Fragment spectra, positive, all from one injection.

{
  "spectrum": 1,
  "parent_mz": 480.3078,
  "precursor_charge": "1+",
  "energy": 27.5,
  "ms2": {"55.055": [119, "C4H7+"], "57.034": [69, "C3H5O+"], "57.071": [54, "C4H9+"], "67.055": [88, "C5H7+"], "69.071": [199, "C5H9+"], "79.055": [45, "C6H7+"], "81.070": [106, "C6H9+"], "83.086": [120, "C6H11+"], "93.070": [60, "C7H9+"], "95.086": [103, "C7H11+"], "97.102": [65, "C7H13+"], "107.086": 34, "109.101": [40, "C8H13+"], "121.101": [61, "C9H13+"], "135.117": 39, "339.289": [999, "C21H39O3+"]}
}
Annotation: lysophosphatidylethanolamine; LPE 18:1; C23H46NO7P; [M+H]+.

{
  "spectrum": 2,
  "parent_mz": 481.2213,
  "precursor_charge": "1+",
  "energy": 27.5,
  "ms2": {"79.055": [63, "C6H7+"], "91.055": [98, "C7H7+"], "105.070": [72, "C8H9+"], "107.086": [145, "C8H11+"], "119.049": [72, "C8H7O+"], "119.086": [131, "C9H11+"], "121.101": [70, "C9H13+"], "123.044": [999, "C7H7O2+"], "131.086": [148, "C10H11+"], "133.101": [170, "C10H13+"], "135.044": [66, "C8H7O2+"], "139.039": [370, "C7H7O3+"], "143.085": [60, "C11H11+"], "145.101": [94, "C11H13+"], "147.044": [252, "C9H7O2+"], "147.117": [127, "C11H15+"], "151.039": [141, "C8H7O3+"], "159.117": [243, "C12H15+"], "161.060": [55, "C10H9O2+"], "165.055": [158, "C9H9O3+"], "173.132": [219, "C13H17+"], "174.140": 74, "189.054": [77, "C11H9O3+"], "191.143": [103, "C13H19O+"], "229.086": [56, "C14H13O3+"], "231.101": [71, "C14H15O3+"], "243.100": [54, "C15H15O3+"], "245.116": [82, "C15H17O3+"], "255.101": [91, "C16H15O3+"], "273.076": [351, "C15H13O5+"], "311.164": [289, "C20H23O3+"], "319.128": 56, "329.174": [437, "C20H25O4+"], "397.163": [57, "C23H25O6+ (C5H8O lost)"], "463.211": [478, "C28H31O6+ (H2O lost)"], "481.222": [478, "C28H33O7+ (precursor)"]}
}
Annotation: The ion is C28H33O7+.

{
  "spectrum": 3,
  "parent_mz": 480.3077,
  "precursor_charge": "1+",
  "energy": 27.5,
  "ms2": {"55.055": [84, "C4H7+"], "57.071": [55, "C4H9+"], "62.061": [277, "C2H8NO+"], "67.055": [98, "C5H7+"], "69.071": [179, "C5H9+"], "71.086": 31, "79.055": [45, "C6H7+"], "81.071": [128, "C6H9+"], "83.086": [145, "C6H11+"], "93.070": [65, "C7H9+"], "95.086": [104, "C7H11+"], "97.102": [64, "C7H13+"], "98.984": [89, "H4O4P+"], "109.101": [47, "C8H13+"], "121.101": [52, "C9H13+"], "135.117": 35, "155.010": [61, "C3H8O5P+"], "265.252": [47, "C18H33O+"], "308.294": [377, "C20H38NO+"], "339.289": [999, "C21H39O3+"]}
}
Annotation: [M+H]+ of LPE 18:1, C23H46NO7P (rule-based lipid annotation).

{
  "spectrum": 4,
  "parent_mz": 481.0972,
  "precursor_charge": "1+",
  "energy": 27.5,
  "ms2": {"69.034": [32, "C4H5O+"], "85.029": [95, "C4H5O2+"], "97.029": [37, "C5H5O2+"], "153.018": [128, "C7H5O4+"], "165.018": [49, "C8H5O4+"], "217.049": [48, "C12H9O4+"], "245.044": [70, "C13H9O5+"], "273.039": [78, "C14H9O6+"], "319.044": [999, "C15H11O8+"]}
}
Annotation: Level 2: Myricetin-3-O-galactoside | C21H20O13 | [M+H]+ | O=c1c(OC2OC(CO)C(O)C(O)C2O)c(-c2cc(O)c(O)c(O)c2)oc2cc(O)cc(O)c12 No standard was run, so an isomer is possible.

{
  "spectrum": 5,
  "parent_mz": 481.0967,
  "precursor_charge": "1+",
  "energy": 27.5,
  "ms2": {"69.034": 31, "85.029": [88, "C4H5O2+"], "97.029": 39, "137.023": [192, "C7H5O3+"], "153.018": [51, "C7H5O4+"], "169.013": [43, "C7H5O5+"], "245.044": [59, "C13H9O5+"], "273.039": [128, "C14H9O6+"], "301.034": [135, "C15H9O7+"], "319.044": [999, "C15H11O8+"], "320.047": 32}
}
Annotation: Myricetin-3-O-galactoside, O=c1c(OC2OC(CO)C(O)C(O)C2O)c(-c2cc(O)c(O)c(O)c2)oc2cc(O)cc(O)c12 or a close isomer (C21H20O13, [M+H]+). Class: Flavonoids.
Candidates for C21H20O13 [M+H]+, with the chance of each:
- Myricetin-3-O-galactoside, O=c1c(OC2OC(CO)C(O)C(O)C2O)c(-c2cc(O)c(O)c(O)c2)oc2cc(O)cc(O)c12 43%
- not listed 57%

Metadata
Organism listed for the study: Dioscorea bulbifera
Instrument: Q Exactive
Study: Reference metabolome of Dioscorea bulbifera, several tissues, redundant spectra removed
